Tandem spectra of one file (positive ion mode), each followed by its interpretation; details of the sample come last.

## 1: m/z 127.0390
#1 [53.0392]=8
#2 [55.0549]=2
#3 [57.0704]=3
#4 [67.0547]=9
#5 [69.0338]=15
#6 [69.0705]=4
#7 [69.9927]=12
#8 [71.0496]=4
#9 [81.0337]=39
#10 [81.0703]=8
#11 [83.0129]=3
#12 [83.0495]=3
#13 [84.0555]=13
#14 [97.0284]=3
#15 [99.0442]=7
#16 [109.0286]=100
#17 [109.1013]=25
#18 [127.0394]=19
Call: Level 3: related to the [M+H-H2O]+ ion of 3,4-dihydroxyphenylglycol, OCC(O)c1ccc(O)c(O)c1, with -C2H2 (-26.0157 Da). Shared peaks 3, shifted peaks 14. That gives C6H7O3+. The formula is firmer than the structure. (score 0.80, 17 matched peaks). Retention 5 s.
Fragment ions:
127.0394 precursor
109.0286 C6H5O2+ (loss of H2O)
99.0442 C5H7O2+ (loss of CO)
97.0284 C5H5O2+ (loss of CH2O)
83.0495 C5H7O+ (loss of CO2)
83.0129 C4H3O2+ (loss of C2H4O)
81.0337 C5H5O+ (loss of CH2O2)
71.0496 C4H7O+ (loss of C2O2)
69.0338 C4H5O+ (loss of C2H2O2)
55.0549 C4H7+ (loss of C2O3)
53.0392 C4H5+ (loss of C2H2O3)

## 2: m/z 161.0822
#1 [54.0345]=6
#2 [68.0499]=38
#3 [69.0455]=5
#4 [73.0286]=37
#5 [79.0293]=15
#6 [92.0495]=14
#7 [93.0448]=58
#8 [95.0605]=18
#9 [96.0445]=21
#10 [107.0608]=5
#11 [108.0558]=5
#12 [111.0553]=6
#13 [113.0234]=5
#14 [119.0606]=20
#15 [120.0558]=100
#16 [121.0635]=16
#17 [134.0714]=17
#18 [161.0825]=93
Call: Composition C8H9N4+; not identified further. Retention 4 s.
Fragment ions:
161.0825 precursor
134.0714 C7H8N3+ (loss of HCN)
121.0635 C6H7N3+•
120.0558 C6H6N3+ (loss of C2H3N)
119.0606 C7H7N2+ (loss of CH2N2)
108.0558 C5H6N3+ (loss of C3H3N)
107.0608 C6H7N2+ (loss of C2H2N2)
95.0605 C5H7N2+ (loss of C3H2N2)
93.0448 C5H5N2+ (loss of C3H4N2)
92.0495 C6H6N+ (loss of C2H3N3)
79.0293 C4H3N2+ (loss of C4H6N2)
69.0455 C3H5N2+ (loss of C5H4N2)
68.0499 C4H6N+ (loss of C4H3N3)
54.0345 C3H4N+ (loss of C5H5N3)

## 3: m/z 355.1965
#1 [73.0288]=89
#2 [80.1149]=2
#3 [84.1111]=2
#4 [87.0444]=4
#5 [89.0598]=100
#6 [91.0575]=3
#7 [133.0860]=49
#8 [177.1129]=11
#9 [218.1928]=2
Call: C15H31O9+; most likely C15H30O9 as [M+H]+. No structure assigned. Retention 4 s.
Ranked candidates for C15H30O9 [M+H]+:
O=COCCOCCOCCOCCOCCOCCOCCO (in silico) 22%
something else 78%
Fragment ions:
177.1129 C8H17O4+ (loss of C7H14O5)
133.0860 C6H13O3+
89.0598 C4H9O2+
73.0288 C3H5O2+

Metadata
Instrument: Q Exactive
Method: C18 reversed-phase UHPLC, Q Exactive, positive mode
Run type: blank
Study: EMP 500 Metabolomics
